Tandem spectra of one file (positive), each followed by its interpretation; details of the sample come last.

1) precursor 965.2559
pk 69.034 3, pk 127.039 6 C6H7O3+, pk 161.024 5 C9H5O3+, pk 177.055 18 C10H9O3+,
pk 193.050 100 C10H9O4+, pk 287.055 61 C15H11O6+, pk 303.050 10 C15H11O7+, pk 321.096 2,
pk 337.091 11 C16H17O8+, pk 339.107 4, pk 355.102 21 C16H19O9+, pk 449.108 10 C21H21O11+
Interpretation: Composition C43H49O25+; not identified further. Class: Flavonoids. tR 1.9 min.

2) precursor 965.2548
pk 83.942 4, pk 102.888 4, pk 127.039 7 C6H7O3+, pk 163.039 5 C9H7O3+,
pk 177.055 84 C10H9O3+, pk 193.050 100 C10H9O4+, pk 287.055 62 C15H11O6+, pk 303.050 42 C15H11O7+,
pk 315.912 4, pk 317.066 6 C16H13O7+, pk 321.097 7 C16H17O7+, pk 328.992 5,
pk 337.092 10 C16H17O8+, pk 339.109 16 C16H19O8+, pk 355.104 21 C16H19O9+, pk 449.107 9 C21H21O11+,
pk 465.104 7 C21H21O12+, pk 534.696 5, pk 627.068 5 C21H23O22+, pk 746.961 6,
pk 747.608 12, pk 874.993 6
Interpretation: Ion C43H49O25+, likely [M+H]+ of C43H48O25; structure open. Class: Flavonoids. tR 2.0 min.

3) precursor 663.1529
pk 54.040 5, pk 54.954 6, pk 82.941 6, pk 84.000 6,
pk 143.818 7, pk 185.042 12 C6H10NaO5+, pk 262.004 7, pk 335.027 13,
pk 335.063 18, pk 335.124 7 C19H20NaO4+, pk 339.048 17 C16H12NaO7+, pk 436.232 7,
pk 446.992 8, pk 483.479 7, pk 501.100 100 C22H22NaO12+, pk 663.155 67 C28H32NaO17+ (precursor)
Interpretation: Composition C28H32NaO17+; not identified further. Class: Flavonoids. This ion alone may not settle the call. tR 2.7 min.

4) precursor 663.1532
pk 58.895 5, pk 63.988 6, pk 144.008 6, pk 253.016 8 C5H10NaO10+,
pk 339.048 17 C16H12NaO7+, pk 501.100 100 C22H22NaO12+, pk 663.156 62 C28H32NaO17+ (precursor)
Interpretation: Composition C28H32NaO17+; not identified further. tR 2.1 min.
Possible structures for C28H32O17 [M+Na]+ (probability): COc1c(-c2ccc(OC3OC(CO)C(O)C(O)C3O)c(O)c2)oc2cc(OC3OC(CO)C(O)C(O)C3O)cc(O)c2c1=O (0.06) | Pedunculosumoside F, O=c1c(CO)c(-c2ccc(OC3OC(CO)C(O)C(O)C3O)c(O)c2)oc2cc(OC3OC(CO)C(O)C(O)C3O)cc(O)c12 (0.04) | other (0.90)

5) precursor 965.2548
pk 69.034 3, pk 127.039 7 C6H7O3+, pk 161.023 5 C9H5O3+, pk 177.055 37 C10H9O3+,
pk 193.050 100 C10H9O4+, pk 287.055 57 C15H11O6+, pk 303.050 21 C15H11O7+, pk 321.096 4 C16H17O7+,
pk 337.092 10 C16H17O8+, pk 339.108 7 C16H19O8+, pk 355.102 19 C16H19O9+, pk 449.109 10 C21H21O11+,
pk 465.103 3
Interpretation: Composition C43H49O25+; not identified further. Class: Flavonoids. tR 2.0 min.

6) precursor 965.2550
pk 103.891 4, pk 108.018 4, pk 127.039 13 C6H7O3+, pk 161.024 6 C9H5O3+,
pk 163.039 7 C9H7O3+, pk 177.055 77 C10H9O3+, pk 193.049 100 C10H9O4+, pk 287.054 64 C15H11O6+,
pk 303.051 36 C15H11O7+, pk 320.777 5, pk 321.096 7 C16H17O7+, pk 337.091 9 C16H17O8+,
pk 339.107 21 C16H19O8+, pk 355.064 4, pk 355.099 21, pk 449.108 12 C21H21O11+,
pk 465.107 6, pk 465.282 4, pk 747.582 7
Interpretation: Ion C43H49O25+, likely [M+H]+ of C43H48O25; structure open. Class: Flavonoids. tR 2.0 min.

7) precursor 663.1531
pk 85.122 7, pk 181.225 7, pk 185.043 9 C6H10NaO5+, pk 334.958 10,
pk 334.997 28, pk 339.046 19 C16H12NaO7+, pk 423.450 11, pk 453.975 7,
pk 501.100 100 C22H22NaO12+, pk 663.155 67 C28H32NaO17+ (precursor)
Interpretation: Composition C28H32NaO17+; not identified further. Class: Flavonoids. This ion alone may not settle the call. tR 2.7 min.

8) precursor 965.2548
pk 70.996 5, pk 127.039 6 C6H7O3+, pk 159.100 5, pk 177.055 100 C10H9O3+,
pk 193.050 64 C10H9O4+, pk 282.944 5, pk 287.055 42 C15H11O6+, pk 303.050 54 C15H11O7+,
pk 321.097 9 C16H17O7+, pk 339.108 24 C16H19O8+, pk 355.103 14 C16H19O9+, pk 399.281 6,
pk 688.543 6, pk 747.612 9
Interpretation: Ion C43H49O25+, likely [M+H]+ of C43H48O25; structure open. Class: Flavonoids. tR 2.0 min.

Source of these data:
Sample origin: Brassica juncea
Mass spectrometer: Orbitrap Fusion
Setting: botanical garden, adult live plants
Material: leaf
Title: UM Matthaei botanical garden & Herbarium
